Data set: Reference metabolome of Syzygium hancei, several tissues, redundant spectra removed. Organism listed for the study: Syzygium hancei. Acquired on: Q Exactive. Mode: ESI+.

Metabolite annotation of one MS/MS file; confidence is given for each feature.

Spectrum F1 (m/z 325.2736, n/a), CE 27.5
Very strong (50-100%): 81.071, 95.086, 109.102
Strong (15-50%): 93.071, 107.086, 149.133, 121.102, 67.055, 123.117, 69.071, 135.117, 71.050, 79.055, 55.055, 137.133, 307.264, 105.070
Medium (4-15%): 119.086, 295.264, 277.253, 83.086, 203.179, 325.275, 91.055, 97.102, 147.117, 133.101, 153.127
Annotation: Ion formula C20H37O3+; adduct and structure open.
Peak formulas, by exact mass: 325.275 C20H37O3+ (precursor); 307.264 C20H35O2+; 295.264 C19H35O2+; 277.253 C19H33O+; 153.127 C10H17O+; 149.133 C11H17+; 147.117 C11H15+; 137.133 C10H17+; 135.117 C10H15+; 133.101 C10H13+; 123.117 C9H15+; 121.102 C9H13+; 119.086 C9H11+; 109.102 C8H13+; 107.086 C8H11+; 105.070 C8H9+; 97.102 C7H13+; 95.086 C7H11+; 93.071 C7H9+; 91.055 C7H7+; 83.086 C6H11+; 81.071 C6H9+; 79.055 C6H7+; 71.050 C4H7O+; 69.071 C5H9+; 67.055 C5H7+; 55.055 C4H7+

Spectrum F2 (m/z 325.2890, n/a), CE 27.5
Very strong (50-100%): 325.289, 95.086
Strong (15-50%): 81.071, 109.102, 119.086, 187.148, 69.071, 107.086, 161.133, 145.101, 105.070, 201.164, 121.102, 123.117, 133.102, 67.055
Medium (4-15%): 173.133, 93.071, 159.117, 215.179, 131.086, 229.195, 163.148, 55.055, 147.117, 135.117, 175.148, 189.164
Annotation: Ion formula C24H37+; adduct and structure open.
Peak formulas, by exact mass: 325.289 C24H37+ (precursor); 229.195 C17H25+; 215.179 C16H23+; 201.164 C15H21+; 189.164 C14H21+; 187.148 C14H19+; 175.148 C13H19+; 173.133 C13H17+; 163.148 C12H19+; 161.133 C12H17+; 159.117 C12H15+; 147.117 C11H15+; 145.101 C11H13+; 135.117 C10H15+; 133.102 C10H13+; 131.086 C10H11+; 123.117 C9H15+; 121.102 C9H13+; 119.086 C9H11+; 109.102 C8H13+; 107.086 C8H11+; 105.070 C8H9+; 95.086 C7H11+; 93.071 C7H9+; 81.071 C6H9+; 69.071 C5H9+; 67.055 C5H7+; 55.055 C4H7+

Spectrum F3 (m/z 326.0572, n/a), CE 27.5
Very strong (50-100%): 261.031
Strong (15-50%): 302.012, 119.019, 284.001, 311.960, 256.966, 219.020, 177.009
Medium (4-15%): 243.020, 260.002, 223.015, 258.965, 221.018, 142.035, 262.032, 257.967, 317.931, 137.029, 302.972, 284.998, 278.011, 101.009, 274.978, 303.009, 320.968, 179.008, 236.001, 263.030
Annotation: Unknown.

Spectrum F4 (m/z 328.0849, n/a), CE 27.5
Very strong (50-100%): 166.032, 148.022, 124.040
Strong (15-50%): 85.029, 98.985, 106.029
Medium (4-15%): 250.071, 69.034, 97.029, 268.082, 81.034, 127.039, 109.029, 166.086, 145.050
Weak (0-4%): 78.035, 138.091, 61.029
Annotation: C14H18NO6S+; most likely C14H17NO6S as [M+H]+. No structure assigned.
Peak formulas, by exact mass: 268.082 C12H14NO6+; 250.071 C12H12NO5+; 166.086 C9H12NO2+; 166.032 C8H8NOS+; 148.022 C8H6NS+; 145.050 C6H9O4+; 127.039 C6H7O3+; 124.040 C6H6NO2+; 109.029 C6H5O2+; 106.029 C6H4NO+; 97.029 C5H5O2+; 85.029 C4H5O2+; 81.034 C5H5O+; 69.034 C4H5O+
Structure candidates for C14H17NO6S [M+H]+, most likely first: OCC1OC(OCc2nc3ccccc3s2)C(O)C(O)C1O (in silico): 20%; something else: 80%

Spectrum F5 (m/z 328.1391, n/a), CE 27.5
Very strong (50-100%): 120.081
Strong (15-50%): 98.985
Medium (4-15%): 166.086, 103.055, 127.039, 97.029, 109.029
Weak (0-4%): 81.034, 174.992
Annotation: C15H22NO7+; most likely C15H21NO7 as [M+H]+. No structure assigned.
Peak formulas, by exact mass: 166.086 C9H12NO2+; 127.039 C6H7O3+; 120.081 C8H10N+; 109.029 C6H5O2+; 103.055 C8H7+; 97.029 C5H5O2+
Structure candidates for C15H21NO7 [M+H]+, most likely first: NC(Cc1ccccc1)C(=O)OCC(O)C(O)C(O)C(O)C=O: 30%; NC(Cc1ccccc1)C(=O)OCC1OC(O)C(O)C(O)C1O: 17%; NC(Cc1ccccc1)C(=O)OC1C(O)OC(CO)C(O)C1O: 6%; NC(Cc1ccccc1)C(=O)OC(C(O)C=O)C(O)C(O)CO: 5%; NC(Cc1ccccc1)C(=O)OC1C(O)C(O)C(O)C(O)C1O (in silico): 4%; something else: 38%
